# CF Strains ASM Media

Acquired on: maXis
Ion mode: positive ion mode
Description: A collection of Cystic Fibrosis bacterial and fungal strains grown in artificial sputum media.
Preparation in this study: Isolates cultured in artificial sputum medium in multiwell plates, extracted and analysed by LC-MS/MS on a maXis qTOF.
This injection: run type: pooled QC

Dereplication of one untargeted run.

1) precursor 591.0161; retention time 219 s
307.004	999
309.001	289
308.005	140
Composition C20H18Cl2N8NaO4S2+; not identified further. Likely class: Benzene and substituted derivatives.

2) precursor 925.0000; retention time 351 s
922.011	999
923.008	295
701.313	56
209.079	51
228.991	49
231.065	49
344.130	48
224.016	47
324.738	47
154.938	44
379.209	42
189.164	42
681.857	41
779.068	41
No annotation.

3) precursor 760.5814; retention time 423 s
184.074	999	C5H15NO4P+
229.126	171
265.101	162
294.986	145
86.100	131
550.927	131
479.325	129
603.261	129
680.082	129
133.083	124
757.299	124
424.946	113
104.110	108
415.269	108
Level 3: PC 34:1 | C42H82NO8P | [M+H]+. Only the total of carbons and double bonds is known.

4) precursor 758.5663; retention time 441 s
184.075	999	C12H10NO+
87.101	160
651.019	160
185.076	144
240.130	127
324.161	125	C20H22NO3+
277.218	121	C18H29O2+
697.475	121
486.673	119
155.017	117
269.028	117
375.148	110
376.259	108	C19H39NO4P+
519.420	108
phosphatidylcholine; PC 34:2; C42H80NO8P; [M+H]+.

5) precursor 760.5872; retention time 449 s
184.073	999	C5H15NO4P+
185.078	185
281.251	134
165.067	120	C6H14O3P+
247.067	117
662.612	113	C42H80NO4+ (loss of H3PO4)
758.567	112
240.139	108	C16H18NO+
129.107	106
321.907	105
643.535	105	C41H71O5+ (loss of CH12NO3P)
562.285	101
342.910	98
249.152	94
phosphatidylcholine; PC 34:1; C42H82NO8P; [M+H]+.

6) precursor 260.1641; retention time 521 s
175.063	999
188.068	191
147.069	183
176.070	124	C10H10NO2+ (loss of C6H12)
174.058	112
130.067	105
202.085	105	C12H12NO2+ (loss of C4H10)
141.070	102	C11H9+ (loss of C5H13NO2)
203.186	102
82.949	100
161.051	100
146.060	98	C9H8NO+ (loss of C7H14O)
214.122	98	C14H16NO+ (loss of C2H6O)
228.099	95
Ion C16H22NO2+, likely [M+H]+ of C16H21NO2; structure open. Likely class: Quinolines and derivatives.
Candidates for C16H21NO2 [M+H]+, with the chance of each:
  2-heptyl-3-hydroxy-4(1H)-Quinolone, CCCCCCCc1nc2ccccc2c(O)c1O (0.43)
  other (0.57)

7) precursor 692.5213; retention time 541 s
551.502	999	C35H67O4+ (loss of C2H8NO4P)
549.481	905
550.491	532
184.073	469	C5H15NO4P+
552.503	260
242.278	204
239.234	184
282.281	162	C18H36NO+
117.095	157
185.139	157
95.087	155	C7H11+
428.896	153
311.259	146	C19H35O3+
553.510	141
Composition C37H75NO8P+; not identified further. Likely class: Glycerophospholipids.

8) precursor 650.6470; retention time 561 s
264.269	999	C18H34N+
282.279	281	C18H36NO+
283.287	212
265.270	199
647.464	186
203.135	159
264.318	148
276.997	144
381.299	139
395.330	128
264.839	124
592.490	124
647.629	124
611.354	122
Level 3: Cer 18:1;O2/24:0 | C42H83NO3 | [M+H]+.

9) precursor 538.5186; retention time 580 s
264.267	999	C18H34N+
282.278	446	C18H36NO+
265.270	196
283.279	143
252.266	138
256.264	98	C16H34NO+
284.292	92
93.072	91
281.290	90
299.301	85
538.516	82	C34H68NO3+ (precursor)
170.193	75
99.093	66
134.979	66
Head-group and chain ions give ceramide: Cer 18:1;O2/16:0, C34H67NO3, [M+H]+.

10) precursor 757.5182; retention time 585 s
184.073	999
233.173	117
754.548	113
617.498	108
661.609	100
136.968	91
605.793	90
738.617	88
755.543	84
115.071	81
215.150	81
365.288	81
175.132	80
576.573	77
No confident match or formula.

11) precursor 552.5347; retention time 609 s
264.269	999	C18H34N+
550.625	599
282.278	288	C18H36NO+
534.527	233	C35H68NO2+ (loss of H2O)
145.105	174
387.828	169
308.200	159
480.304	152
89.061	150
252.259	145
313.295	136
244.167	133
299.276	133	C22H35+
401.256	124
Head-group and chain ions give ceramide: Cer 18:1;O2/17:0, C35H69NO3, [M+H]+. Double-bond positions are not determined.

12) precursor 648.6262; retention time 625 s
264.271	999
265.269	281
282.278	245	C18H36NO+
632.626	117
262.253	111	C18H32N+
571.543	88	C39H71O2+ (loss of C3H11NO)
645.495	87
588.539	84
101.060	79	C5H9O2+
290.246	74	C19H32NO+
630.633	71
223.059	70
252.273	65
646.630	65
Fragments are those of a ceramide. Mass fits Cer 18:1;O2/24:1, C42H81NO3, as [M+H]+.

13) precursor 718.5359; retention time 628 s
184.073	999	C5H15NO4P+
577.517	974	C37H69O4+ (loss of C2H8NO4P)
575.505	379	C37H67O4+ (loss of C2H10NO4P)
576.506	299
578.519	278
163.154	181
265.249	177
311.261	158
239.245	151
579.526	151
258.817	149
621.589	141
85.101	135	C6H13+
123.116	135	C9H15+
Composition C39H77NO8P+; not identified further. Likely class: Glycerophospholipids.

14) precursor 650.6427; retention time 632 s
264.269	999	C18H34N+
265.273	228
252.270	131	C17H34N+
647.431	108
284.286	106
282.282	82
205.191	73
600.373	68
190.133	67
283.282	66
614.616	65
147.077	64
279.250	64
648.554	63
Fragments are those of a ceramide. Mass fits Cer 18:1;O2/24:0, C42H83NO3, as [M+H]+.

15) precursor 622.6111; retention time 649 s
264.269	999	C18H34N+
619.368	336
393.964	326
282.279	297	C18H36NO+
475.994	233
252.271	225	C17H34N+
477.995	197
540.001	192
283.277	186
349.114	172
619.436	166
620.398	135
187.946	131
99.994	129
Level 3: Cer 18:1;O2/22:0 | C40H79NO3 | [M+H]+. Double-bond positions are not determined.

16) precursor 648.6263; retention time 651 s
264.268	999	C18H34N+
265.268	247
282.276	128
283.286	105
346.782	93
351.294	91
137.138	87
292.296	86
413.338	85
264.169	83
646.927	82
633.629	79
262.248	77
646.507	73
Fragments are those of a ceramide. Mass fits Cer 18:1;O2/24:1, C42H81NO3, as [M+H]+.

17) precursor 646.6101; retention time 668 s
264.269	999	C18H34N+
282.282	227
643.521	166
262.251	156	C18H32N+
588.533	145	C38H70NO3+ (loss of C4H10)
93.072	120
292.295	120
109.099	115
117.091	106	C6H13O2+
265.269	106
392.304	106
630.603	106
629.625	103
604.995	97
Fragments are those of a ceramide. Mass fits Cer 18:1;O2/24:2, C42H79NO3, as [M+H]+.

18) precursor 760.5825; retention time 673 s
184.074	999	C5H15NO4P+
185.077	194
643.523	140	C41H72O3P+ (loss of CH11NO5)
758.576	107
186.085	82
171.855	80
396.437	73
757.571	72
642.524	71	C37H73NO5P+ (loss of C5H10O3)
87.041	69
46.053	68
622.462	65
470.393	64
760.583	64
Composition C42H83NO8P+; not identified further. Likely class: Glycerophospholipids.

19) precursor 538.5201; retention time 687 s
264.269	999	C18H34N+
282.279	515	C18H36NO+
265.272	154
283.283	89
281.292	74
282.325	60
521.508	48
299.302	47
194.070	44
336.810	44
263.918	43
83.069	42
263.255	40
536.607	40
ceramide; Cer 18:1;O2/16:0; C34H67NO3; [M+H]+.

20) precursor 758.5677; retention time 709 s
184.074	999
551.508	162	C35H67O4+
758.573	134	C42H81NO8P+ (precursor)
185.078	132
415.217	129
755.545	127
286.005	116
502.232	114
727.979	112
489.062	110
168.056	109
239.149	109
411.257	105
430.100	105
Level 3: PC 34:2 | C42H80NO8P | [M+H]+.
